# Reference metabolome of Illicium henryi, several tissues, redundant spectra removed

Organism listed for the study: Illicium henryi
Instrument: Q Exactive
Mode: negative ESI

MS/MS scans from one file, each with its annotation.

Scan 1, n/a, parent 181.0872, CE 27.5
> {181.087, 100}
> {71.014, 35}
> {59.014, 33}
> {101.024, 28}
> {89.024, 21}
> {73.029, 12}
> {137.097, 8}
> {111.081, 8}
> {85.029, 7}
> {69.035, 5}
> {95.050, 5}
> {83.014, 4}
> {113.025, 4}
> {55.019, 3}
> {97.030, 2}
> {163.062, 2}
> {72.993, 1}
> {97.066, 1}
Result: The ion is C10H13O3-. Estimated probability 1.00.
Peak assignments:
- m/z 181.087 precursor
- m/z 137.097 C9H13O- (loss of CO2)
- m/z 113.025 C5H5O3- (loss of C5H8)
- m/z 111.081 C7H11O- (loss of C3H2O2)
- m/z 101.024 C4H5O3- (loss of C6H8)
- m/z 97.030 C5H5O2- (loss of C5H8O)
- m/z 95.050 C6H7O- (loss of C4H6O2)
- m/z 89.024 C3H5O3- (loss of C7H8)
- m/z 85.029 C4H5O2- (loss of C6H8O)
- m/z 83.014 C4H3O2- (loss of C6H10O)
- m/z 73.029 C3H5O2-
- m/z 71.014 C3H3O2-
- m/z 69.035 C4H5O-
- m/z 59.014 C2H3O2-
- m/z 55.019 C3H3O-

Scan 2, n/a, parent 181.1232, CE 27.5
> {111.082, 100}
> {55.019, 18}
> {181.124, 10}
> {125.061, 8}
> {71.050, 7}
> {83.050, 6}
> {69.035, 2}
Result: The ion is C11H17O2-. Estimated probability 1.00.
Peak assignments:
- m/z 181.124 precursor
- m/z 125.061 C7H9O2- (loss of C4H8)
- m/z 111.082 C7H11O- (loss of C4H6O)
- m/z 83.050 C5H7O- (loss of C6H10O)
- m/z 71.050 C4H7O-
- m/z 55.019 C3H3O-

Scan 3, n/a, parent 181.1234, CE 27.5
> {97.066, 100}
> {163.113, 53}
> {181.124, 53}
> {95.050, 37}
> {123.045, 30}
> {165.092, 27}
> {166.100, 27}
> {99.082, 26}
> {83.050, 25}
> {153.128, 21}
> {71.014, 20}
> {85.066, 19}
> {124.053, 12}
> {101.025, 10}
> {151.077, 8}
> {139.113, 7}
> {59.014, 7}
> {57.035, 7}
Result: The ion is C11H17O2-. Estimated probability 0.99.
Peak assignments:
- m/z 181.124 precursor
- m/z 166.100 C10H14O2-•
- m/z 165.092 C10H13O2- (loss of CH4)
- m/z 163.113 C11H15O- (loss of H2O)
- m/z 153.128 C10H17O- (loss of CO)
- m/z 151.077 C9H11O2- (loss of C2H6)
- m/z 139.113 C9H15O- (loss of C2H2O)
- m/z 124.053 C7H8O2-•
- m/z 123.045 C7H7O2- (loss of C4H10)
- m/z 99.082 C6H11O- (loss of C5H6O)
- m/z 97.066 C6H9O- (loss of C5H8O)
- m/z 95.050 C6H7O- (loss of C5H10O)
- m/z 85.066 C5H9O- (loss of C6H8O)
- m/z 83.050 C5H7O- (loss of C6H10O)
- m/z 71.014 C3H3O2-
- m/z 59.014 C2H3O2-
- m/z 57.035 C3H5O-

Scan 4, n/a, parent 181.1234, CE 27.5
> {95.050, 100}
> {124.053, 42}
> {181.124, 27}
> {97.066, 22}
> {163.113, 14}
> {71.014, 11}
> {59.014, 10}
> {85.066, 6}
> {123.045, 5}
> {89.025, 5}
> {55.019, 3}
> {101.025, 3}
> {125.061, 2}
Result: The ion is C11H17O2-. Likely class: Organooxygen compounds. Estimated probability 1.00.
Peak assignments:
- m/z 181.124 precursor
- m/z 163.113 C11H15O- (loss of H2O)
- m/z 124.053 C7H8O2-•
- m/z 123.045 C7H7O2- (loss of C4H10)
- m/z 97.066 C6H9O- (loss of C5H8O)
- m/z 95.050 C6H7O- (loss of C5H10O)
- m/z 85.066 C5H9O- (loss of C6H8O)
- m/z 71.014 C3H3O2-
- m/z 59.014 C2H3O2-

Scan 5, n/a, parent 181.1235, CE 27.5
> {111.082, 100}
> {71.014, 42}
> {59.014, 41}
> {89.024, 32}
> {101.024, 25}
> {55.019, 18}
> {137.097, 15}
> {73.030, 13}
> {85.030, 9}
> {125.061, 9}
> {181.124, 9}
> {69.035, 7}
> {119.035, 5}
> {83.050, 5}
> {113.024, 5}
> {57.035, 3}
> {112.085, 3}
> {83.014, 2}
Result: The ion is C11H17O2-. Estimated probability 1.00.
Peak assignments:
- m/z 181.124 precursor
- m/z 137.097 C9H13O- (loss of C2H4O)
- m/z 125.061 C7H9O2- (loss of C4H8)
- m/z 111.082 C7H11O- (loss of C4H6O)
- m/z 85.030 C4H5O2- (loss of C7H12)
- m/z 83.050 C5H7O- (loss of C6H10O)
- m/z 73.030 C3H5O2-
- m/z 71.014 C3H3O2-
- m/z 69.035 C4H5O-
- m/z 59.014 C2H3O2-
- m/z 55.019 C3H3O-
